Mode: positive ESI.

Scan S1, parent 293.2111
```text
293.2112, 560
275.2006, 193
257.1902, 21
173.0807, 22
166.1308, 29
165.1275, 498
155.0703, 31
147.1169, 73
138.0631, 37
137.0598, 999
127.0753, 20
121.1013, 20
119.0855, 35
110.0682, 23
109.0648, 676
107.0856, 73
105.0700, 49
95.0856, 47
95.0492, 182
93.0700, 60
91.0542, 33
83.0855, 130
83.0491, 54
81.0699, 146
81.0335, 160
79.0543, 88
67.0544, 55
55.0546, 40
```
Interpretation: Ion formula C18H29O3+; adduct and structure open. RT 5.9 min.
Peak assignments: 55.0546 = C4H7+; 67.0544 = C5H7+; 79.0543 = C6H7+; 81.0335 = C5H5O+; 81.0699 = C6H9+; 83.0491 = C5H7O+; 83.0855 = C6H11+; 93.0700 = C7H9+; 95.0492 = C6H7O+; 95.0856 = C7H11+; 105.0700 = C8H9+; 107.0856 = C8H11+; 109.0648 = C7H9O+; 137.0598 = C8H9O2+; 147.1169 = C11H15+; 165.1275 = C11H17O+; 275.2006 = C18H27O2+ (H2O lost); 293.2112 = C18H29O3+ precursor

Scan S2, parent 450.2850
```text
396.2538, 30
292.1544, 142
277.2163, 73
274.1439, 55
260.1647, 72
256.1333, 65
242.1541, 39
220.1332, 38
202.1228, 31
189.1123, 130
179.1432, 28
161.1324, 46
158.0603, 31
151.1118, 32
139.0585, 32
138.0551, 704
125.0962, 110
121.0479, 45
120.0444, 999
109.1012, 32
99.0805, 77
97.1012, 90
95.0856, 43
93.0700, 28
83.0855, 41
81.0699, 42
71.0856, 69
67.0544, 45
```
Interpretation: Ion formula C25H40NO6+; adduct and structure open. RT 5.9 min.
Peak assignments: 67.0544 = C5H7+; 71.0856 = C5H11+; 81.0699 = C6H9+; 83.0855 = C6H11+; 95.0856 = C7H11+; 97.1012 = C7H13+; 99.0805 = C6H11O+; 120.0444 = C7H6NO+; 125.0962 = C8H13O+; 138.0551 = C7H8NO2+; 161.1324 = C12H17+; 189.1123 = C9H17O4+; 260.1647 = C16H22NO2+; 274.1439 = C16H20NO3+; 277.2163 = C18H29O2+; 292.1544 = C16H22NO4+

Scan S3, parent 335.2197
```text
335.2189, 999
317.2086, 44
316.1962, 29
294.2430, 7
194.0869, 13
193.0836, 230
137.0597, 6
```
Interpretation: Ion formula C18H32NaO4+; adduct and structure open. RT 5.9 min.
Peak assignments: 193.0836 = C9H14NaO3+; 317.2086 = C18H30NaO3+ (H2O lost); 335.2189 = C18H32NaO4+ precursor

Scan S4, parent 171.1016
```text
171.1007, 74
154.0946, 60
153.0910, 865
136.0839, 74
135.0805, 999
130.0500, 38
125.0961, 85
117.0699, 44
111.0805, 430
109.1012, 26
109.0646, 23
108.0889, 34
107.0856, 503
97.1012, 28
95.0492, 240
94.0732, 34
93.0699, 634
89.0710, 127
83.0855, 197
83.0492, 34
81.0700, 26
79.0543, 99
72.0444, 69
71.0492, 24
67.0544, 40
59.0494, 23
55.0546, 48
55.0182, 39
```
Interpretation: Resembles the [M+H]+ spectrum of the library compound (CC=CC(CC(=O)O)CC(=O)O, m/z 173.0808); the precursor differs by +CH2 -O. So [M+H]+ of C9H14O3. Treat the relationship as a lead only. RT 5.9 min.
Peak assignments: 79.0543 = C6H7+ (C3H8O3 lost); 81.0700 = C6H9+ (C3H6O3 lost); 83.0492 = C5H7O+ (C4H8O2 lost); 83.0855 = C6H11+ (C3H4O3 lost); 93.0699 = C7H9+ (C2H6O3 lost); 95.0492 = C6H7O+ (C3H8O2 lost); 107.0856 = C8H11+ (CH2O2 + H2O lost); 109.0646 = C7H9O+ (C2H6O2 lost); 111.0805 = C7H11O+ (C2H4O2 lost); 125.0961 = C8H13O+ (CH2O2 lost); 135.0805 = C9H11O+ (2 H2O lost); 153.0910 = C9H13O2+ (H2O lost); 171.1007 = C9H15O3+ precursor

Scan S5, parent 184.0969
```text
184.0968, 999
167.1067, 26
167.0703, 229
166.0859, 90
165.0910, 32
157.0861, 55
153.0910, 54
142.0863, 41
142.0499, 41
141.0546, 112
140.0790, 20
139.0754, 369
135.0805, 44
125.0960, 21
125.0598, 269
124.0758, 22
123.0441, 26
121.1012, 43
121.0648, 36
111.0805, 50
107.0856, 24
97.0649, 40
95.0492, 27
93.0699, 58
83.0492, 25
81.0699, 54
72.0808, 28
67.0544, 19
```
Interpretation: Ion C9H14NO3+, likely [M+H]+ of C9H13NO3; structure open. RT 6.0 min.
Ranked candidates for C9H13NO3 [M+H]+: 3-Aipta, CC(=O)C1=C(O)C(C(C)C)NC1=O 20%; something else 80%
Peak assignments: 67.0544 = C5H7+; 72.0808 = C4H10N+; 81.0699 = C6H9+; 83.0492 = C5H7O+; 93.0699 = C7H9+ (C2H5NO3 lost); 95.0492 = C6H7O+ (C3H7NO2 lost); 97.0649 = C6H9O+ (C3H5NO2 lost); 107.0856 = C8H11+ (CH3NO3 lost); 111.0805 = C7H11O+ (C2H3NO2 lost); 121.0648 = C8H9O+ (CH5NO2 lost); 123.0441 = C7H7O2+ (C2H7NO lost); 124.0758 = C7H10NO+ (C2H4O2 lost); 125.0598 = C7H9O2+ (C2H5NO lost); 125.0960 = C8H13O+ (CHNO2 lost); 139.0754 = C8H11O2+ (CH3NO lost); 141.0546 = C7H9O3+ (C2H5N lost); 142.0499 = C6H8NO3+ (C3H6 lost); 142.0863 = C7H12NO2+ (C2H2O lost); 157.0861 = C8H13O3+ (HCN lost); 166.0859 = C9H12NO2+ (H2O lost); 167.0703 = C9H11O3+ (NH3 lost); 184.0968 = C9H14NO3+ precursor

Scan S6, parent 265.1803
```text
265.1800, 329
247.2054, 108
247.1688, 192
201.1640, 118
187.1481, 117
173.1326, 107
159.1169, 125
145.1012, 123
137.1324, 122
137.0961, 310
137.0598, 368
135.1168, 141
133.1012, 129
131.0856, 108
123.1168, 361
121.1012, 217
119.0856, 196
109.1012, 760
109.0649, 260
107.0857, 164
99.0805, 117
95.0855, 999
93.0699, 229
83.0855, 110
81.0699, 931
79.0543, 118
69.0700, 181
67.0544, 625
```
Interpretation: Level 3: related to the [M+H]+ ion of b-Caryophyllene oxide, C=C1CCC2OC2(C)CCC2C1CC2(C)C, with +CO2 (+43.9898 Da). Ion C16H25O3+, neutral C16H24O3. Suggests a carboxyl group added. The formula is firmer than the structure. RT 6.0 min.
Peak assignments: 67.0544 = C5H7+; 69.0700 = C5H9+; 79.0543 = C6H7+; 81.0699 = C6H9+; 83.0855 = C6H11+; 93.0699 = C7H9+; 95.0855 = C7H11+; 107.0857 = C8H11+; 109.0649 = C7H9O+; 109.1012 = C8H13+; 119.0856 = C9H11+; 123.1168 = C9H15+; 131.0856 = C10H11+; 135.1168 = C10H15+; 137.0598 = C8H9O2+; 137.0961 = C9H13O+; 137.1324 = C10H17+; 145.1012 = C11H13+; 159.1169 = C12H15+; 247.1688 = C16H23O2+ (H2O lost); 265.1800 = C16H25O3+ precursor

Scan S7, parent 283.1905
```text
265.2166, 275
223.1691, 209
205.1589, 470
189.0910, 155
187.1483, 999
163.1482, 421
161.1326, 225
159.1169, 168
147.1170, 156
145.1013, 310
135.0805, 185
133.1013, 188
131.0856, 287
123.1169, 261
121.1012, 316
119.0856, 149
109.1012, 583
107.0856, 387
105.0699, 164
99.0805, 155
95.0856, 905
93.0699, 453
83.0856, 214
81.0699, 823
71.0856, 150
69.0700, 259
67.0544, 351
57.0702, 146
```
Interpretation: Ion formula C16H27O4+; adduct and structure open. RT 6.0 min.
Peak assignments: 57.0702 = C4H9+; 67.0544 = C5H7+; 69.0700 = C5H9+; 71.0856 = C5H11+; 81.0699 = C6H9+; 83.0856 = C6H11+; 93.0699 = C7H9+; 95.0856 = C7H11+; 99.0805 = C6H11O+; 105.0699 = C8H9+; 107.0856 = C8H11+; 109.1012 = C8H13+; 119.0856 = C9H11+; 123.1169 = C9H15+; 131.0856 = C10H11+; 135.0805 = C9H11O+; 145.1013 = C11H13+; 147.1170 = C11H15+; 161.1326 = C12H17+; 163.1482 = C12H19+; 187.1483 = C14H19+ (C2H8O4 lost); 205.1589 = C14H21O+ (C2H6O3 lost); 223.1691 = C14H23O2+ (C2H4O2 lost)

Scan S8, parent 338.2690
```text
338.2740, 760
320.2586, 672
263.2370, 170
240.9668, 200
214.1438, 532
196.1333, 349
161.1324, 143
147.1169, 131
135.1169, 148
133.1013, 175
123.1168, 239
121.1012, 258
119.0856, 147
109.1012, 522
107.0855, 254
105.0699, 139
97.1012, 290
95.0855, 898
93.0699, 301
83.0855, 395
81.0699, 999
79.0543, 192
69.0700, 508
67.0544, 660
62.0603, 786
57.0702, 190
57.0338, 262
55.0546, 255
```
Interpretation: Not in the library, but it fragments like NAE 18:2 offset by +13.9793 = +O -H2. That gives C20H35NO3 ([M+H]+). Suggests CH2 oxidized to a carbonyl. The formula is firmer than the structure. RT 6.0 min.
Peak assignments: 55.0546 = C4H7+; 57.0338 = C3H5O+; 57.0702 = C4H9+; 62.0603 = C2H8NO+; 67.0544 = C5H7+; 69.0700 = C5H9+; 79.0543 = C6H7+; 81.0699 = C6H9+; 83.0855 = C6H11+; 93.0699 = C7H9+; 95.0855 = C7H11+; 97.1012 = C7H13+; 105.0699 = C8H9+; 107.0855 = C8H11+; 109.1012 = C8H13+; 119.0856 = C9H11+; 123.1168 = C9H15+; 135.1169 = C10H15+; 147.1169 = C11H15+; 161.1324 = C12H17+; 320.2586 = C20H34NO2+ (H2O lost)

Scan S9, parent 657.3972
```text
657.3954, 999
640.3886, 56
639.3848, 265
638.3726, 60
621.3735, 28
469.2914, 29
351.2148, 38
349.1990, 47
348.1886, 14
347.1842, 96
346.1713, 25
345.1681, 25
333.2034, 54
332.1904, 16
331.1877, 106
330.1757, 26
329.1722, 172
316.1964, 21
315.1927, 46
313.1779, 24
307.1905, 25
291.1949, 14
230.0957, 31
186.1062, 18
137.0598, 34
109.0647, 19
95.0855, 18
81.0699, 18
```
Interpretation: Ion C36H58NaO9+, likely [M+Na]+ of C36H58O9; structure open. RT 6.0 min.
Peak assignments: 81.0699 = C6H9+; 95.0855 = C7H11+; 109.0647 = C7H9O+; 137.0598 = C8H9O2+; 291.1949 = C18H27O3+; 307.1905 = C18H27O4+; 313.1779 = C18H26NaO3+; 315.1927 = C18H28NaO3+; 329.1722 = C18H26NaO4+; 331.1877 = C18H28NaO4+; 333.2034 = C18H30NaO4+; 345.1681 = C18H26NaO5+; 349.1990 = C18H30NaO5+; 351.2148 = C18H32NaO5+; 469.2914 = C27H42NaO5+; 639.3848 = C36H56NaO8+ (H2O lost); 657.3954 = C36H58NaO9+ precursor

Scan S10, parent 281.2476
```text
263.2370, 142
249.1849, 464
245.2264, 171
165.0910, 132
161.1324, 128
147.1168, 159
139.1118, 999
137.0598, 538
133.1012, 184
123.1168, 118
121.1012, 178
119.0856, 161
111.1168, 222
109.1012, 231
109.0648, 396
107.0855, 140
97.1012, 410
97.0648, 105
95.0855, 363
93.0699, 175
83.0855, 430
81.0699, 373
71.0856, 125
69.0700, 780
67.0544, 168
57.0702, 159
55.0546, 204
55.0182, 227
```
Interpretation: Ion formula C18H33O2+; adduct and structure open. RT 6.0 min.
Peak assignments: 55.0182 = C3H3O+; 55.0546 = C4H7+; 57.0702 = C4H9+; 67.0544 = C5H7+; 69.0700 = C5H9+; 71.0856 = C5H11+; 81.0699 = C6H9+; 83.0855 = C6H11+; 93.0699 = C7H9+; 95.0855 = C7H11+; 97.0648 = C6H9O+; 97.1012 = C7H13+; 107.0855 = C8H11+; 109.0648 = C7H9O+; 109.1012 = C8H13+; 111.1168 = C8H15+; 119.0856 = C9H11+; 123.1168 = C9H15+; 139.1118 = C9H15O+; 147.1168 = C11H15+; 245.2264 = C18H29+ (2 H2O lost); 263.2370 = C18H31O+ (H2O lost)

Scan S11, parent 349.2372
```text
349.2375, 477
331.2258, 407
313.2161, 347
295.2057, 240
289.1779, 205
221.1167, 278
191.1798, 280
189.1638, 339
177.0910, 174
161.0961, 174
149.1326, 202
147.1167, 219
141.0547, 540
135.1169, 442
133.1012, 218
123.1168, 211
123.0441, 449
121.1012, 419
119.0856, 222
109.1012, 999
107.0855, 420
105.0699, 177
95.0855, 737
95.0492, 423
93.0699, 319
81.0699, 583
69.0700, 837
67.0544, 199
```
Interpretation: Ion formula C21H33O4+; adduct and structure open. RT 6.0 min.
Peak assignments: 67.0544 = C5H7+; 69.0700 = C5H9+; 81.0699 = C6H9+; 93.0699 = C7H9+; 95.0492 = C6H7O+; 95.0855 = C7H11+; 105.0699 = C8H9+; 107.0855 = C8H11+; 109.1012 = C8H13+; 119.0856 = C9H11+; 123.0441 = C7H7O2+; 123.1168 = C9H15+; 135.1169 = C10H15+; 141.0547 = C7H9O3+; 147.1167 = C11H15+; 149.1326 = C11H17+; 161.0961 = C11H13O+; 177.0910 = C11H13O2+; 189.1638 = C14H21+; 191.1798 = C14H23+; 221.1167 = C13H17O3+; 295.2057 = C21H27O+ (3 H2O lost); 313.2161 = C21H29O2+ (2 H2O lost); 331.2258 = C21H31O3+ (H2O lost); 349.2375 = C21H33O4+ precursor

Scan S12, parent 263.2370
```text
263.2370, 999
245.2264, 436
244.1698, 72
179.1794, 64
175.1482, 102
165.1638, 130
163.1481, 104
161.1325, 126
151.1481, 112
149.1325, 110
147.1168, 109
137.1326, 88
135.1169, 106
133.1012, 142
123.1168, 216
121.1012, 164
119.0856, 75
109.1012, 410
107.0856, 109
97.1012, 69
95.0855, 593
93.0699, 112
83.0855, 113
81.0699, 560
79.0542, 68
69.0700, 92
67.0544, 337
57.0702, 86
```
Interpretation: Ion formula C18H31O+; adduct and structure open. Likely class: Fatty Acyls. RT 6.0 min.
Peak assignments: 57.0702 = C4H9+; 67.0544 = C5H7+; 69.0700 = C5H9+; 79.0542 = C6H7+; 81.0699 = C6H9+; 83.0855 = C6H11+; 93.0699 = C7H9+; 95.0855 = C7H11+; 97.1012 = C7H13+; 107.0856 = C8H11+; 109.1012 = C8H13+; 119.0856 = C9H11+; 123.1168 = C9H15+; 135.1169 = C10H15+; 137.1326 = C10H17+; 147.1168 = C11H15+; 149.1325 = C11H17+; 151.1481 = C11H19+; 161.1325 = C12H17+; 163.1481 = C12H19+; 165.1638 = C12H21+ (C6H10O lost); 175.1482 = C13H19+ (C5H12O lost); 179.1794 = C13H23+ (C5H8O lost); 245.2264 = C18H29+ (H2O lost); 263.2370 = C18H31O+ precursor

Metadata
Organism: Alternaria
Mass spectrometer: Q Exactive
Study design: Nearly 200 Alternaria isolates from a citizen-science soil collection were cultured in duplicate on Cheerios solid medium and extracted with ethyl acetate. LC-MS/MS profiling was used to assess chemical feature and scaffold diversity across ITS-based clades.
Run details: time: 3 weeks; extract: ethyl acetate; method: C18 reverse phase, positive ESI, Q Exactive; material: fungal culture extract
Title: Chemical and Genetic Fungal Diversity
